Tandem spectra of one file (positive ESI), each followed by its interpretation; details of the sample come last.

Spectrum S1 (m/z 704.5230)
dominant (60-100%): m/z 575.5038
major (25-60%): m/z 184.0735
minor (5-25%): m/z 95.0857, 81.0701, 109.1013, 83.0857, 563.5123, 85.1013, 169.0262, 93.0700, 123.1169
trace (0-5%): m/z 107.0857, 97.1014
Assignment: Composition C38H75NO8P+; not identified further. Eluted at 329 s.
Fragment ions: 575.5038 C37H67O4+ | 184.0735 C5H15NO4P+ | 169.0262 C4H10O5P+ | 123.1169 C9H15+ | 109.1013 C8H13+ | 107.0857 C8H11+ | 97.1014 C7H13+ | 95.0857 C7H11+ | 93.0700 C7H9+ | 85.1013 C6H13+ | 83.0857 C6H11+ | 81.0701 C6H9+

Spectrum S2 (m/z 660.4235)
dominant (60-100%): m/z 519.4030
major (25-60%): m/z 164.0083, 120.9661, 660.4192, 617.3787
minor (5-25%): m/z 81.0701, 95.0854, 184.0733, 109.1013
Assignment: Composition C32H64NNaO9P+; not identified further. Eluted at 331 s.
Fragment ions: 660.4192 C32H64NNaO9P+ (precursor) | 617.3787 C30H59NaO9P+ (C2H5N lost) | 519.4030 C30H56NaO5+ | 164.0083 C2H8NNaO4P+ | 109.1013 C8H13+ | 95.0854 C7H11+ | 81.0701 C6H9+

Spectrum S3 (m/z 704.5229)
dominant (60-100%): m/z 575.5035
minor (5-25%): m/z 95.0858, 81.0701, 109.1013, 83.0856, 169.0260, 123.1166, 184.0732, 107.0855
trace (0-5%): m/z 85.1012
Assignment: Composition C38H75NO8P+; not identified further. Eluted at 340 s.
Fragment ions: 575.5035 C37H67O4+ | 184.0732 C5H15NO4P+ | 169.0260 C4H10O5P+ | 123.1166 C9H15+ | 109.1013 C8H13+ | 107.0855 C8H11+ | 95.0858 C7H11+ | 85.1012 C6H13+ | 83.0856 C6H11+ | 81.0701 C6H9+

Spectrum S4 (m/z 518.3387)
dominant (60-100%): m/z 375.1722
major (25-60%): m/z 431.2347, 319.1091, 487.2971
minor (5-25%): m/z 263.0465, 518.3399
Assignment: Formula C30H48NO4P ([M+H]+), rings plus double bonds: 8. No structure assigned. Eluted at 341 s.
Fragment ions: 518.3399 C30H49NO4P+ (precursor) | 487.2971 C29H44O4P+ (CH5N lost) | 431.2347 C25H36O4P+ (C5H13N lost) | 375.1722 C21H28O4P+ | 319.1091 C17H20O4P+ | 263.0465 C13H12O4P+

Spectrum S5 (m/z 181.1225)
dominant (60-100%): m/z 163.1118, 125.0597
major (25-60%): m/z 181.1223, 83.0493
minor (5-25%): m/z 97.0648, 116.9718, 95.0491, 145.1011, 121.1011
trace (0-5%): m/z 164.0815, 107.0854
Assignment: Composition C11H17O2+; not identified further. Eluted at 347 s.
Fragment ions: 181.1223 C11H17O2+ (precursor) | 163.1118 C11H15O+ (H2O lost) | 145.1011 C11H13+ (2 H2O lost) | 125.0597 C7H9O2+ (C4H8 lost) | 121.1011 C9H13+ (C2H4O2 lost) | 107.0854 C8H11+ (C3H6O2 lost) | 97.0648 C6H9O+ (C5H8O lost) | 95.0491 C6H7O+ (C5H10O lost) | 83.0493 C5H7O+ (C6H10O lost)

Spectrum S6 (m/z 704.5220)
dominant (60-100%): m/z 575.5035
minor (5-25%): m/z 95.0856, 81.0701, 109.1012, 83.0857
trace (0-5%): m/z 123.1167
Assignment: Composition C38H75NO8P+; not identified further. Eluted at 350 s.
Fragment ions: 575.5035 C37H67O4+ | 123.1167 C9H15+ | 109.1012 C8H13+ | 95.0856 C7H11+ | 83.0857 C6H11+ | 81.0701 C6H9+

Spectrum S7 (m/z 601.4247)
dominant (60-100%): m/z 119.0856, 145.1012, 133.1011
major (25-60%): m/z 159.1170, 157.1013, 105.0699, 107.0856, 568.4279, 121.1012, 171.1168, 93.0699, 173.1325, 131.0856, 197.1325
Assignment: Composition C40H57O4+; not identified further. Eluted at 358 s.
Fragment ions: 197.1325 C15H17+ | 173.1325 C13H17+ | 171.1168 C13H15+ | 159.1170 C12H15+ | 157.1013 C12H13+ | 145.1012 C11H13+ | 133.1011 C10H13+ | 131.0856 C10H11+ | 121.1012 C9H13+ | 119.0856 C9H11+ | 107.0856 C8H11+ | 105.0699 C8H9+ | 93.0699 C7H9+

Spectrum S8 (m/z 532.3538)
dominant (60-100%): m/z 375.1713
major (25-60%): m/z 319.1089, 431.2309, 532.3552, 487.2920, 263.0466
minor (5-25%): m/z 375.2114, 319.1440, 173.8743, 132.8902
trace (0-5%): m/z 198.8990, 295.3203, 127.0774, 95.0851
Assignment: Not annotated. Eluted at 362 s.

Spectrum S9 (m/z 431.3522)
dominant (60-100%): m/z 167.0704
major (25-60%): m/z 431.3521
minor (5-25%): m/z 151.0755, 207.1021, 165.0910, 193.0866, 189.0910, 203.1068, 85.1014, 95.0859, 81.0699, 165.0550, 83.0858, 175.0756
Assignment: Composition C28H47O3+; not identified further. Class: Prenol lipids. Eluted at 391 s.
Fragment ions: 431.3521 C28H47O3+ (precursor) | 207.1021 C12H15O3+ | 203.1068 C13H15O2+ | 193.0866 C11H13O3+ | 189.0910 C12H13O2+ | 175.0756 C11H11O2+ | 167.0704 C9H11O3+ | 165.0910 C10H13O2+ | 165.0550 C9H9O3+ | 151.0755 C9H11O2+ | 95.0859 C7H11+ | 85.1014 C6H13+ | 83.0858 C6H11+ | 81.0699 C6H9+

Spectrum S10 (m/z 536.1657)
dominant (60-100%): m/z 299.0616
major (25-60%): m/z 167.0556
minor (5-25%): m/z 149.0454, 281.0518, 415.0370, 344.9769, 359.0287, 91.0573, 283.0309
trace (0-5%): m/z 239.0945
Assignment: Unknown. Eluted at 402 s.

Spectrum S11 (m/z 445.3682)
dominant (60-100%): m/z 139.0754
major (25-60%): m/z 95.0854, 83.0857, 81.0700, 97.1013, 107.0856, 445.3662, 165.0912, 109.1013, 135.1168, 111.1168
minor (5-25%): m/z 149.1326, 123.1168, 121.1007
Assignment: Composition C29H49O3+; not identified further. Eluted at 422 s.
Fragment ions: 445.3662 C29H49O3+ (precursor) | 165.0912 C10H13O2+ | 149.1326 C11H17+ | 139.0754 C8H11O2+ | 135.1168 C10H15+ | 123.1168 C9H15+ | 121.1007 C9H13+ | 111.1168 C8H15+ | 109.1013 C8H13+ | 107.0856 C8H11+ | 97.1013 C7H13+ | 95.0854 C7H11+ | 83.0857 C6H11+ | 81.0700 C6H9+

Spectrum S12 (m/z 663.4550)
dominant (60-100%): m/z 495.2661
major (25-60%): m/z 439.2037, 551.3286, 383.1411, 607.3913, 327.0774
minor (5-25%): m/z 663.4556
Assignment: C42H63O4P, seen as [M+H]+. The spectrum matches Tris(2,4-di-tert-butylphenyl)phosphate, CC(C)(C)c1ccc(OP(=O)(Oc2ccc(C(C)(C)C)cc2C(C)(C)C)Oc2ccc(C(C)(C)C)cc2C(C)(C)C)c(C(C)(C)C)c1 (MSI level 2). Eluted at 450 s.
Fragment ions: 663.4556 C42H64O4P+ (precursor) | 607.3913 C38H56O4P+ (C4H8 lost) | 551.3286 C34H48O4P+ | 495.2661 C30H40O4P+ | 439.2037 C26H32O4P+ | 383.1411 C22H24O4P+

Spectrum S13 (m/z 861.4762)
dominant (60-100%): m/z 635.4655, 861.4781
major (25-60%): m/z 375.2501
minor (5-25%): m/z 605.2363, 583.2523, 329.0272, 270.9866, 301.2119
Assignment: No annotation. Eluted at 462 s.

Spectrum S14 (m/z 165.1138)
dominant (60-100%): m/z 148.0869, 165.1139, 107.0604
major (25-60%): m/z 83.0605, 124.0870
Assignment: Composition C8H13N4+; not identified further. Eluted at 465 s.
Fragment ions: 165.1139 C8H13N4+ (precursor) | 148.0869 C8H10N3+ (NH3 lost) | 124.0870 C6H10N3+ (C2H3N lost) | 107.0604 C6H7N2+ (C2H6N2 lost) | 83.0605 C4H7N2+ (C4H6N2 lost)

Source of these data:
Sample origin: Cucumis melo
MS platform: Q Exactive
Sample metadata: material: leaf 1; treatment: Pseudomonas 3610
Dataset: bacterized plants
